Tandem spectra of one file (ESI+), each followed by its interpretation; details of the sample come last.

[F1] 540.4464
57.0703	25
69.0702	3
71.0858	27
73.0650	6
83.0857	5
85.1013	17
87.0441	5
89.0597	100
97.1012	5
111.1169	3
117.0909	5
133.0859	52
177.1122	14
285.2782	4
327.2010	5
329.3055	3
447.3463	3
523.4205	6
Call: Ion C28H62NO8+, likely [M+NH4]+ of C28H58O8; structure open. Class: Organooxygen compounds. Confidence 0.98. Retention time: 7.7 min.
Possible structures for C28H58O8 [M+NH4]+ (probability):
- CCCCCCCCCCCCCCOCCOCCOCCOCCOCCOCCOCCO 0.48
- other 0.52
Peak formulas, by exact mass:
- 57.0703 C4H9+
- 71.0858 C5H11+
- 73.0650 C4H9O+
- 83.0857 C6H11+
- 85.1013 C6H13+
- 87.0441 C4H7O2+
- 97.1012 C7H13+
- 117.0909 C6H13O2+
- 285.2782 C18H37O2+
- 327.2010 C14H31O8+
- 523.4205 C28H59O8+ (NH3 lost)

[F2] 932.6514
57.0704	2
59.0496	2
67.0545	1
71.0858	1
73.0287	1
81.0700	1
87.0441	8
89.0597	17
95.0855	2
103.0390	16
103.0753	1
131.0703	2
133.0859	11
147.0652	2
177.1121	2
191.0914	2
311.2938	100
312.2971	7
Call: Ion C46H94NO17+, likely [M+NH4]+ of C46H90O17; structure open. Class: Carboxylic acids and derivatives. Confidence 0.97. Retention time: 8.4 min.
Possible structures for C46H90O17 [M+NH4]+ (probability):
- CCCCCCCCCCCCCCCCCC(=O)OCCOCCOCCOCCOCCOCCOCCOCCOCCOCCOCCOCCOCCOCC(=O)O (in silico) 0.19
- other 0.81
Peak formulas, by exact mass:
- 87.0441 C4H7O2+
- 89.0597 C4H9O2+
- 103.0390 C4H7O3+
- 311.2938 C20H39O2+

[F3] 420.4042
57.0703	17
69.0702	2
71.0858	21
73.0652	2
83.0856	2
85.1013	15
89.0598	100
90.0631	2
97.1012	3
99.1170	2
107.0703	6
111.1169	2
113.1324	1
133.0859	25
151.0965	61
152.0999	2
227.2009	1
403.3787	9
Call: Ion C24H54NO4+, likely [M+NH4]+ of C24H50O4; structure open. Class: Organooxygen compounds. Confidence 0.99. Retention time: 9.1 min.
Possible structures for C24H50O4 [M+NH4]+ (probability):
- 2-[2-(2-octadecoxyethoxy)ethoxy]ethanol, CCCCCCCCCCCCCCCCCCOCCOCCOCCO 0.46
- CC(C)CCCCCCCCCCCCCCCOCCOCCOCCO (in silico) 0.06
- other 0.48
Peak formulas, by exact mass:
- 57.0703 C4H9+
- 71.0858 C5H11+
- 85.1013 C6H13+
- 107.0703 C4H11O3+
- 151.0965 C6H15O4+
- 403.3787 C24H51O4+ (NH3 lost)

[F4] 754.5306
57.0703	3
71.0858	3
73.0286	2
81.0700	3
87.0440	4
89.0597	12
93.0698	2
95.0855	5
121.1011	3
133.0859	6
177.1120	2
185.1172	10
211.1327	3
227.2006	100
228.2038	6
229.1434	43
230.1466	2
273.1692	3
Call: Ion C38H76NO13+, likely [M+NH4]+ of C38H72O13; structure open. Confidence 0.93. Retention time: 7.6 min.
Possible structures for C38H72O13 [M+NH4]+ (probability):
- CCCCCCCCCCCC(=O)OCCOCCOCCOCCOCCOCCOCCOCCOC(=O)CCCCCCCCC(=O)O (in silico) 0.18
- other 0.82
Peak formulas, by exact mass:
- 87.0440 C4H7O2+
- 89.0597 C4H9O2+
- 95.0855 C7H11+
- 185.1172 C10H17O3+
- 227.2006 C14H27O2+
- 229.1434 C12H21O4+

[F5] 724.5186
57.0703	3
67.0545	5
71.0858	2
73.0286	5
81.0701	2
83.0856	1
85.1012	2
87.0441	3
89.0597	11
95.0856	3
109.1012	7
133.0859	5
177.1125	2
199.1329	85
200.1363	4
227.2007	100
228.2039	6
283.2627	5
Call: Ion C37H74NO12+, likely [M+NH4]+ of C37H70O12; structure open. Confidence 0.97. Retention time: 7.9 min.
Peak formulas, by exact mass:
- 67.0545 C5H7+
- 73.0286 C3H5O2+
- 89.0597 C4H9O2+
- 109.1012 C8H13+
- 199.1329 C11H19O3+
- 227.2007 C14H27O2+
- 283.2627 C18H35O2+

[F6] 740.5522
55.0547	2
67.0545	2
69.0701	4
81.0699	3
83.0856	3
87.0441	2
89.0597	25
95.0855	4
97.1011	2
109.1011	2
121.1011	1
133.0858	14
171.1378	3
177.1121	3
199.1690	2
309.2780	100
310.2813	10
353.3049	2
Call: Ion C38H78NO12+, likely [M+NH4]+ of C38H74O12; structure open. Class: Fatty Acyls. Confidence 1.00. Retention time: 8.0 min.
Possible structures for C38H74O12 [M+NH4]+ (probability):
- CCCCCCCCC=CCCCCCCCC(=O)OCCOCCOCCOCCOCCOCCOCCOCCOCCOCCO (in silico) 0.22
- other 0.78
Peak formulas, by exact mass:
- 89.0597 C4H9O2+
- 309.2780 C20H37O2+

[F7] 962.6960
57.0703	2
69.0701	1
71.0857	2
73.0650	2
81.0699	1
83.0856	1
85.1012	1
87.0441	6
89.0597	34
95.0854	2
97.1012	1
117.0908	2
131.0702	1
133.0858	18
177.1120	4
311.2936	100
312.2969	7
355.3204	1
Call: Ion C48H100NO17+, likely [M+NH4]+ of C48H96O17; structure open. Confidence 0.93. Retention time: 8.4 min.
Possible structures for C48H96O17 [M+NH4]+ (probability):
- CCCCCCCCCCCCCCCCCC(=O)OCCOCCOCCOCCOCCOCCOCCOCCOCCOCCOCCOCCOCCOCCOCCO (in silico) 0.20
- other 0.80
Peak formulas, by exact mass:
- 87.0441 C4H7O2+
- 89.0597 C4H9O2+
- 177.1120 C8H17O4+
- 311.2936 C20H39O2+

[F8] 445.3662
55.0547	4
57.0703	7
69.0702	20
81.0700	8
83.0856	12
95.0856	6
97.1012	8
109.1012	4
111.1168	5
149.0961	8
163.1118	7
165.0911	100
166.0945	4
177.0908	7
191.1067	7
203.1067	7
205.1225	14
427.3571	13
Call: Composition C29H49O3+; not identified further. Class: Prenol lipids. Confidence 1.00. Retention time: 7.9 min.
Peak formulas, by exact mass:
- 55.0547 C4H7+
- 57.0703 C4H9+
- 69.0702 C5H9+
- 81.0700 C6H9+
- 83.0856 C6H11+
- 95.0856 C7H11+
- 97.1012 C7H13+
- 111.1168 C8H15+
- 149.0961 C10H13O+
- 163.1118 C11H15O+
- 165.0911 C10H13O2+
- 177.0908 C11H13O2+
- 191.1067 C12H15O2+
- 203.1067 C13H15O2+
- 205.1225 C13H17O2+
- 427.3571 C29H47O2+ (H2O lost)

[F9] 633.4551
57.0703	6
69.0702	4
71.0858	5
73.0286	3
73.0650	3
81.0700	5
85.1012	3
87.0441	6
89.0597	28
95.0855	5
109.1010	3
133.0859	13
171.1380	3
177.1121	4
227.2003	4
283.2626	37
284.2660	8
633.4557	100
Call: Ion C32H66NaO10+, likely [M+Na]+ of C32H66O10; structure open. Class: Organooxygen compounds. This ion alone may not settle the call. Confidence 0.92. Retention time: 7.7 min.
Peak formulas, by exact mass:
- 57.0703 C4H9+
- 69.0702 C5H9+
- 71.0858 C5H11+
- 73.0286 C3H5O2+
- 73.0650 C4H9O+
- 81.0700 C6H9+
- 85.1012 C6H13+
- 87.0441 C4H7O2+
- 89.0597 C4H9O2+
- 95.0855 C7H11+
- 109.1010 C8H13+
- 171.1380 C10H19O2+
- 177.1121 C8H17O4+
- 227.2003 C14H27O2+
- 283.2626 C18H35O2+
- 633.4557 C32H66NaO10+ (precursor)

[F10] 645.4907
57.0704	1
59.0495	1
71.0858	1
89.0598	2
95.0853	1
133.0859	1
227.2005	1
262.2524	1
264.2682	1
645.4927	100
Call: Ion C34H70NaO9+, likely [M+Na]+ of C34H70O9; structure open. Class: Organooxygen compounds. This ion alone may not settle the call. Confidence 0.92. Retention time: 9.0 min.
Peak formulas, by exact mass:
- 57.0704 C4H9+
- 59.0495 C3H7O+
- 71.0858 C5H11+
- 95.0853 C7H11+
- 227.2005 C14H27O2+
- 645.4927 C34H70NaO9+ (precursor)

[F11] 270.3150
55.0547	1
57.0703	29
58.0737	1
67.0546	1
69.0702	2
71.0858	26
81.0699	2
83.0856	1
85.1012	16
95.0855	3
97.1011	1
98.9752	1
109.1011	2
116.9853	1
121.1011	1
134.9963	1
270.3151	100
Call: Composition C18H40N+; not identified further. Class: Organonitrogen compounds. Confidence 1.00. Retention time: 7.5 min.
Peak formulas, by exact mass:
- 57.0703 C4H9+
- 69.0702 C5H9+
- 71.0858 C5H11+ (C13H29N lost)
- 85.1012 C6H13+ (C12H27N lost)
- 270.3151 C18H40N+ (precursor)

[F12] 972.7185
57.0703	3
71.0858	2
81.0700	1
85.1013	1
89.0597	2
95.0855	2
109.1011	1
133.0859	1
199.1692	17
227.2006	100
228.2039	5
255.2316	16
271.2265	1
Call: Ion C50H102NO16+, likely [M+NH4]+ of C50H98O16; structure open. Class: Glycerolipids. Confidence 0.94. Retention time: 9.2 min.
Possible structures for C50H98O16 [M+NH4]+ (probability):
- CCCCCCCCCCCC(=O)OCCOCCOCCOCCOCCOCCOCCOCCOCCOCCOCCOCCOCCOC(=O)CCCCCCCCCCC 0.30
- CCCCCCCCCCCCCC(=O)OCCOCCOCCOCCOCCOCCOCCOCCOCCOCCOCCOCCOCCOC(=O)CCCCCCCCC (in silico) 0.08
- other 0.62
Peak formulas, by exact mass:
- 199.1692 C12H23O2+
- 227.2006 C14H27O2+
- 255.2316 C16H31O2+

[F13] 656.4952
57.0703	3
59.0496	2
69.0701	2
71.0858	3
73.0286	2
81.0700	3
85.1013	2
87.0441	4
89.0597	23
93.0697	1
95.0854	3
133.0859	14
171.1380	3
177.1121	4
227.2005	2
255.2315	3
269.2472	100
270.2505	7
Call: Ion C33H70NO11+, likely [M+NH4]+ of C33H66O11; structure open. Class: Fatty Acyls. Confidence 0.90. Retention time: 7.6 min.
Possible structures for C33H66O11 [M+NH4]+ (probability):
- CCCCCCCCCCCCCCC(=O)OCCOCCOCCOCCOCCOCCOCCOCCOCCO (in silico) 0.16
- CC(C)CCCCCCCCCCCC(=O)OCCOCCOCCOCCOCCOCCOCCOCCOCCO (in silico) 0.03
- other 0.81
Peak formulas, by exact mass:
- 89.0597 C4H9O2+
- 269.2472 C17H33O2+

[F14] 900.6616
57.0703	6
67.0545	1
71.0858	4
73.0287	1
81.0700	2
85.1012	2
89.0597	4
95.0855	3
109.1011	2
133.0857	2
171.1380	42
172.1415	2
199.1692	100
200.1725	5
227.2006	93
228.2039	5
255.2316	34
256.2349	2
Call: Ion C46H94NO15+, likely [M+NH4]+ of C46H90O15; structure open. Class: Glycerolipids. Confidence 0.97. Retention time: 8.9 min.
Possible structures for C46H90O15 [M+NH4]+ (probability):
- CCCCCCCCCCCC(=O)OCCOCCOCCOCCOCCOCCOCCOCCOCCOCCOCCOCCOC(=O)CCCCCCCCC 0.48
- CCCCCCCCCCCCCC(=O)OCCOCCOCCOCCOCCOCCOCCOCCOCCOCCOCCOCCOC(=O)CCCCCCC (in silico) 0.08
- other 0.44
Peak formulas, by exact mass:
- 57.0703 C4H9+
- 171.1380 C10H19O2+
- 199.1692 C12H23O2+
- 227.2006 C14H27O2+
- 255.2316 C16H31O2+

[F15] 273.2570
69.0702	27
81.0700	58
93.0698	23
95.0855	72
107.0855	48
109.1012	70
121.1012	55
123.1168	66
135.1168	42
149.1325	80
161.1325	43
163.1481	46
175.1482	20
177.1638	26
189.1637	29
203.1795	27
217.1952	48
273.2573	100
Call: Composition C20H33+; not identified further. Confidence 1.00. Retention time: 7.9 min.
Peak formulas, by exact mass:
- 69.0702 C5H9+
- 81.0700 C6H9+ (C14H24 lost)
- 93.0698 C7H9+ (C13H24 lost)
- 95.0855 C7H11+ (C13H22 lost)
- 107.0855 C8H11+ (C12H22 lost)
- 109.1012 C8H13+ (C12H20 lost)
- 121.1012 C9H13+ (C11H20 lost)
- 123.1168 C9H15+ (C11H18 lost)
- 135.1168 C10H15+ (C10H18 lost)
- 149.1325 C11H17+ (C9H16 lost)
- 161.1325 C12H17+ (C8H16 lost)
- 163.1481 C12H19+ (C8H14 lost)
- 175.1482 C13H19+ (C7H14 lost)
- 177.1638 C13H21+ (C7H12 lost)
- 189.1637 C14H21+ (C6H12 lost)
- 203.1795 C15H23+ (C5H10 lost)
- 217.1952 C16H25+ (C4H8 lost)
- 273.2573 C20H33+ (precursor)

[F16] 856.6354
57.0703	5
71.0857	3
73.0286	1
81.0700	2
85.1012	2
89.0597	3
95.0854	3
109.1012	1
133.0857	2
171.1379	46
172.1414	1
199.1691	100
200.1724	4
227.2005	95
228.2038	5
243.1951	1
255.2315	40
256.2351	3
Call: Ion C44H90NO14+, likely [M+NH4]+ of C44H86O14; structure open. Confidence 0.99. Retention time: 8.9 min.
Possible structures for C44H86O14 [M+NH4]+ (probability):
- CCCCCCCCCCCC(=O)OCCOCCOCCOCCOCCOCCOCCOCCOCCOCCOCCOC(=O)CCCCCCCCC 0.25
- CCCCCCCCCCCCCC(=O)OCCOCCOCCOCCOCCOCCOCCOCCOCCOCCOCCOC(=O)CCCCCCC (in silico) 0.16
- other 0.59
Peak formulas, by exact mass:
- 57.0703 C4H9+
- 171.1379 C10H19O2+
- 199.1691 C12H23O2+
- 227.2005 C14H27O2+
- 255.2315 C16H31O2+

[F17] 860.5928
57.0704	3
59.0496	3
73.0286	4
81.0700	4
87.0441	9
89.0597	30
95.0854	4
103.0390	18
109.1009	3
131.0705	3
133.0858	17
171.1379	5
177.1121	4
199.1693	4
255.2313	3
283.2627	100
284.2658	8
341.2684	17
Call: Ion C42H86NO16+, likely [M+NH4]+ of C42H82O16; structure open. Class: Carboxylic acids and derivatives. Confidence 0.95. Retention time: 7.9 min.
Possible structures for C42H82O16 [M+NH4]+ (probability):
- CCCCCCCCCCCCCCCC(=O)OCCOCCOCCOCCOCCOCCOCCOCCOCCOCCOCCOCCOCC(=O)O 0.30
- other 0.70
Peak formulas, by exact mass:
- 73.0286 C3H5O2+
- 81.0700 C6H9+
- 87.0441 C4H7O2+
- 89.0597 C4H9O2+
- 95.0854 C7H11+
- 103.0390 C4H7O3+
- 171.1379 C10H19O2+
- 177.1121 C8H17O4+
- 199.1693 C12H23O2+
- 283.2627 C18H35O2+
- 341.2684 C20H37O4+

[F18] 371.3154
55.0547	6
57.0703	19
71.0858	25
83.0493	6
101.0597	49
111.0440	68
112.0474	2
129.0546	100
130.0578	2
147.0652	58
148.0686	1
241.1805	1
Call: [M+H]+, C22H42O4, CCCCC(CC)COC(=O)CCCCC(=O)OCC(CC)CCCC, Di(2-ethylhexyl) adipate [level 2]. Belongs to Fatty Acyls. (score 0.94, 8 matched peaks). Retention time: 8.8 min.
Peak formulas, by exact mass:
- 55.0547 C4H7+
- 57.0703 C4H9+
- 71.0858 C5H11+
- 83.0493 C5H7O+
- 101.0597 C5H9O2+
- 111.0440 C6H7O2+
- 129.0546 C6H9O3+
- 147.0652 C6H11O4+

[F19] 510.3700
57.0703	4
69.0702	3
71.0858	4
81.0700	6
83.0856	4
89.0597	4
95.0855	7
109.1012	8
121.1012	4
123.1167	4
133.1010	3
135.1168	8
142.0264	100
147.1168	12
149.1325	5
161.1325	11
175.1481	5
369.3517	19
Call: C29H52NO4P, [M+H]+, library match (level 2). SMILES CC(C)CCCC(C)C1CCC2C3CC=C4CC(OP(=O)(O)OCCN)CCC4(C)C3CCC12C. Retention time: 7.7 min.
Peak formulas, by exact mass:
- 69.0702 C5H9+
- 71.0858 C5H11+
- 81.0700 C6H9+
- 83.0856 C6H11+
- 95.0855 C7H11+
- 109.1012 C8H13+
- 121.1012 C9H13+
- 123.1167 C9H15+
- 135.1168 C10H15+
- 142.0264 C2H9NO4P+
- 147.1168 C11H15+
- 149.1325 C11H17+
- 161.1325 C12H17+
- 175.1481 C13H19+
- 369.3517 C27H45+ (C2H8NO4P lost)

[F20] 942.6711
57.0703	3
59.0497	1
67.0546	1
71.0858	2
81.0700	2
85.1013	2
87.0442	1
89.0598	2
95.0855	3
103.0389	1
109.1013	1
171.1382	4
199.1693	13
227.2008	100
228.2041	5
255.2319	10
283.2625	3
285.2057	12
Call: Not annotated. Retention time: 9.2 min.

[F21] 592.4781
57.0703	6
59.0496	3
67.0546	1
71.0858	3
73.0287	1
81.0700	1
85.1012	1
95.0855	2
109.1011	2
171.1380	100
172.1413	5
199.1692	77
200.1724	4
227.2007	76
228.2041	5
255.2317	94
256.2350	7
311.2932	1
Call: Ion C32H66NO8+, likely [M+NH4]+ of C32H62O8; structure open. Class: Glycerolipids. Confidence 0.95. Retention time: 9.2 min.
Possible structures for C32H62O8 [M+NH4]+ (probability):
- CCCCCCCCCCCCCC(=O)OCCOCCOCCOCCOCCOC(=O)CCCCCCC (in silico) 0.20
- CCCCCCCCCCCC(=O)OCCOCCOCCOCCOCCOC(=O)CCCCCCCCC 0.04
- other 0.76
Peak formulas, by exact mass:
- 57.0703 C4H9+
- 171.1380 C10H19O2+
- 199.1692 C12H23O2+
- 227.2007 C14H27O2+
- 255.2317 C16H31O2+

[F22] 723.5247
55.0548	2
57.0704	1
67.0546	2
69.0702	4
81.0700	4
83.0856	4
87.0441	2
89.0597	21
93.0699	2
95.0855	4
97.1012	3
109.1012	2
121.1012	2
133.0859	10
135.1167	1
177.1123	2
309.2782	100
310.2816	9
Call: Composition C38H75O12+; not identified further. Class: Fatty Acyls. Confidence 0.97. Retention time: 8.1 min.
Peak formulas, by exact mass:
- 69.0702 C5H9+
- 89.0597 C4H9O2+
- 95.0855 C7H11+
- 309.2782 C20H37O2+

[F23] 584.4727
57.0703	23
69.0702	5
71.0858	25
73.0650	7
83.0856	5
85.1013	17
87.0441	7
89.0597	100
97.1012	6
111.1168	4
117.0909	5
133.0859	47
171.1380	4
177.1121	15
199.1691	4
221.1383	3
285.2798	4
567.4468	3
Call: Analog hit: Polidocanol | CCCCCCCCCCCCOCCOCCOCCOCCOCCOCCOCCOCCOCCO | [M+NH4]+ | delta -15.9949 | -O. Ion C30H66NO9+, neutral C30H62O9. Reads as one oxygen fewer (a deoxy form). Treat the relationship as a lead only. Retention time: 7.7 min.
Peak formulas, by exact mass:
- 57.0703 C4H9+
- 69.0702 C5H9+
- 71.0858 C5H11+
- 73.0650 C4H9O+
- 83.0856 C6H11+
- 85.1013 C6H13+
- 87.0441 C4H7O2+
- 89.0597 C4H9O2+
- 97.1012 C7H13+
- 111.1168 C8H15+
- 117.0909 C6H13O2+
- 177.1121 C8H17O4+
- 221.1383 C10H21O5+
- 285.2798 C18H37O2+
- 567.4468 C30H63O9+ (NH3 lost)

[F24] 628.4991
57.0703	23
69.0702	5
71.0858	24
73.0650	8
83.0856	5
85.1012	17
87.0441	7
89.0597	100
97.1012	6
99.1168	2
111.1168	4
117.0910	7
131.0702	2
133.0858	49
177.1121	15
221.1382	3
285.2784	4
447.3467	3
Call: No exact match. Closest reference: Polidocanol, CCCCCCCCCCCCOCCOCCOCCOCCOCCOCCOCCOCCOCCO ([M+NH4]+ 600.4681), shifted by +28.0313 (+C2H4). Formula C32H66O10, [M+NH4]+. Probably C2H4 more (chain two carbons longer, or two methyls); the site is not known. Retention time: 7.7 min.
Peak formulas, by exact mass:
- 57.0703 C4H9+
- 69.0702 C5H9+
- 71.0858 C5H11+
- 73.0650 C4H9O+
- 83.0856 C6H11+
- 85.1012 C6H13+
- 87.0441 C4H7O2+
- 89.0597 C4H9O2+
- 97.1012 C7H13+
- 99.1168 C7H15+
- 111.1168 C8H15+
- 117.0910 C6H13O2+
- 131.0702 C6H11O3+
- 177.1121 C8H17O4+
- 221.1382 C10H21O5+
- 285.2784 C18H37O2+

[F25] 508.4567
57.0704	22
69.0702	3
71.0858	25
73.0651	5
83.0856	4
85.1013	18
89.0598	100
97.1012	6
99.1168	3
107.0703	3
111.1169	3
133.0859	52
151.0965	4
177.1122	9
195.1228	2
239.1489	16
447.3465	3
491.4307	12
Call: Ion C28H62NO6+, likely [M+NH4]+ of C28H58O6; structure open. Class: Organooxygen compounds. Confidence 0.93. Retention time: 9.0 min.
Possible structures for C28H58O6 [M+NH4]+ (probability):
- 2-[2-[2-[2-(2-octadecoxyethoxy)ethoxy]ethoxy]ethoxy]ethanol, CCCCCCCCCCCCCCCCCCOCCOCCOCCOCCOCCO 0.49
- other 0.51
Peak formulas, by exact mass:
- 57.0704 C4H9+
- 71.0858 C5H11+
- 73.0651 C4H9O+
- 83.0856 C6H11+
- 85.1013 C6H13+
- 97.1012 C7H13+
- 239.1489 C10H23O6+
- 491.4307 C28H59O6+ (NH3 lost)

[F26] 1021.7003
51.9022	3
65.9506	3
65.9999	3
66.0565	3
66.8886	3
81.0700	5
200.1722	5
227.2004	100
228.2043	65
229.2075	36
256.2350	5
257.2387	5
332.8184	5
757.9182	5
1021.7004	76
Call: Unassigned. Retention time: 9.2 min.

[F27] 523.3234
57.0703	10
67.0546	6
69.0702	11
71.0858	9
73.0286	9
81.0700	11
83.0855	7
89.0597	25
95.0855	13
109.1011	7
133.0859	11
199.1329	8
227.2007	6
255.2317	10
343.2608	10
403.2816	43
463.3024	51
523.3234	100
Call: Ion C27H48NaO8+, likely [M+Na]+ of C27H48O8; structure open. Confidence 0.98. Retention time: 7.5 min.
Possible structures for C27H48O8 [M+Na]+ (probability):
- 2,3-diacetyloxypropyl 12-acetyloxyoctadecanoate, CCCCCCC(CCCCCCCCCCC(=O)OCC(COC(C)=O)OC(C)=O)OC(C)=O 0.12
- other 0.88
Peak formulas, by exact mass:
- 57.0703 C4H9+
- 67.0546 C5H7+
- 69.0702 C5H9+
- 71.0858 C5H11+
- 73.0286 C3H5O2+
- 81.0700 C6H9+
- 83.0855 C6H11+
- 95.0855 C7H11+
- 109.1011 C8H13+
- 199.1329 C11H19O3+
- 227.2007 C14H27O2+
- 255.2317 C16H31O2+
- 343.2608 C21H36NaO2+ (C6H12O6 lost)
- 403.2816 C23H40NaO4+ (C4H8O4 lost)
- 463.3024 C25H44NaO6+ (C2H4O2 lost)
- 523.3234 C27H48NaO8+ (precursor)

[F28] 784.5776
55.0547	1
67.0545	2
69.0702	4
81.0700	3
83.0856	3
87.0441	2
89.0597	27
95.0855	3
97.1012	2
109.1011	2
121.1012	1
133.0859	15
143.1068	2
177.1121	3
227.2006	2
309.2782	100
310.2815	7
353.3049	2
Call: Ion C40H82NO13+, likely [M+NH4]+ of C40H78O13; structure open. Confidence 0.98. Retention time: 8.0 min.
Possible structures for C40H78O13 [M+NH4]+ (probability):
- CCCCCCCCC=CCCCCCCCC(=O)OCCOCCOCCOCCOCCOCCOCCOCCOCCOCCOCCO (in silico) 0.20
- other 0.80
Peak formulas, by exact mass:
- 89.0597 C4H9O2+
- 309.2782 C20H37O2+

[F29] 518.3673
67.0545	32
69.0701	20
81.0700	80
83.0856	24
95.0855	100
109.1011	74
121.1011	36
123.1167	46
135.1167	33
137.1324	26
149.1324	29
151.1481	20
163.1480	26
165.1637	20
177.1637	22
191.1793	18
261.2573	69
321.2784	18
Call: Ion C27H52NO8+, likely [M+NH4]+ of C27H48O8; structure open. Class: Carboxylic acids and derivatives. Confidence 0.95. Retention time: 7.6 min.
Peak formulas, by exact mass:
- 67.0545 C5H7+
- 69.0701 C5H9+
- 81.0700 C6H9+
- 83.0856 C6H11+
- 95.0855 C7H11+
- 109.1011 C8H13+
- 121.1011 C9H13+
- 123.1167 C9H15+
- 135.1167 C10H15+
- 137.1324 C10H17+
- 149.1324 C11H17+
- 151.1481 C11H19+
- 163.1480 C12H19+
- 165.1637 C12H21+
- 177.1637 C13H21+
- 191.1793 C14H23+
- 261.2573 C19H33+
- 321.2784 C21H37O2+ (C6H15NO6 lost)

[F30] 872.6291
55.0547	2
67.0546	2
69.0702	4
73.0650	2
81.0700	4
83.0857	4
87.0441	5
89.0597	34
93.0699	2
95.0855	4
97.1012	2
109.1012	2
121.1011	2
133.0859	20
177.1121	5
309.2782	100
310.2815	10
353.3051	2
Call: Ion C44H90NO15+, likely [M+NH4]+ of C44H86O15; structure open. Confidence 0.92. Retention time: 8.0 min.
Possible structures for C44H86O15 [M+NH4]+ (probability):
- CCCCCCCCC=CCCCCCCCC(=O)OCCOCCOCCOCCOCCOCCOCCOCCOCCOCCOCCOCCOCCO (in silico) 0.20
- other 0.80
Peak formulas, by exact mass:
- 81.0700 C6H9+
- 87.0441 C4H7O2+
- 89.0597 C4H9O2+
- 95.0855 C7H11+
- 177.1121 C8H17O4+
- 309.2782 C20H37O2+

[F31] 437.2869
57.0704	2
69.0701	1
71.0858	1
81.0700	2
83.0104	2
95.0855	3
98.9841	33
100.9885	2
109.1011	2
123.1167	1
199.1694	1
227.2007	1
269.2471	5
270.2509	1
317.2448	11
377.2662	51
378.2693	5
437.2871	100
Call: Ion C23H42NaO6+, likely [M+Na]+ of C23H42O6; structure open. Class: Fatty Acyls. Confidence 0.96. Retention time: 7.7 min.
Possible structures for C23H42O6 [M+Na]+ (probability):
- methyl 9,10-diacetyloxyoctadecanoate, CCCCCCCCC(OC(C)=O)C(CCCCCCCC(=O)OC)OC(C)=O 0.26
- methyl 9,13-diacetyloxyoctadecanoate, CCCCCC(CCCC(CCCCCCCC(=O)OC)OC(C)=O)OC(C)=O 0.04
- other 0.70
Peak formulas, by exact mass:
- 83.0104 C2H4NaO2+
- 95.0855 C7H11+
- 269.2471 C17H33O2+ (C6H9NaO4 lost)
- 317.2448 C19H34NaO2+ (C4H8O4 lost)
- 377.2662 C21H38NaO4+ (C2H4O2 lost)
- 437.2871 C23H42NaO6+ (precursor)

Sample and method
Species: Homo sapiens
Mass spectrometer: Q Exactive
Study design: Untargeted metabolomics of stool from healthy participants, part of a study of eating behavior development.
Run details: clinical group: healthy; method: C18 RP-UHPLC, Q Exactive, positive mode; extract: ethanol-water (9:1); material: stool
Dataset: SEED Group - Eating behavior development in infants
Tags: Metabolomics
Accession: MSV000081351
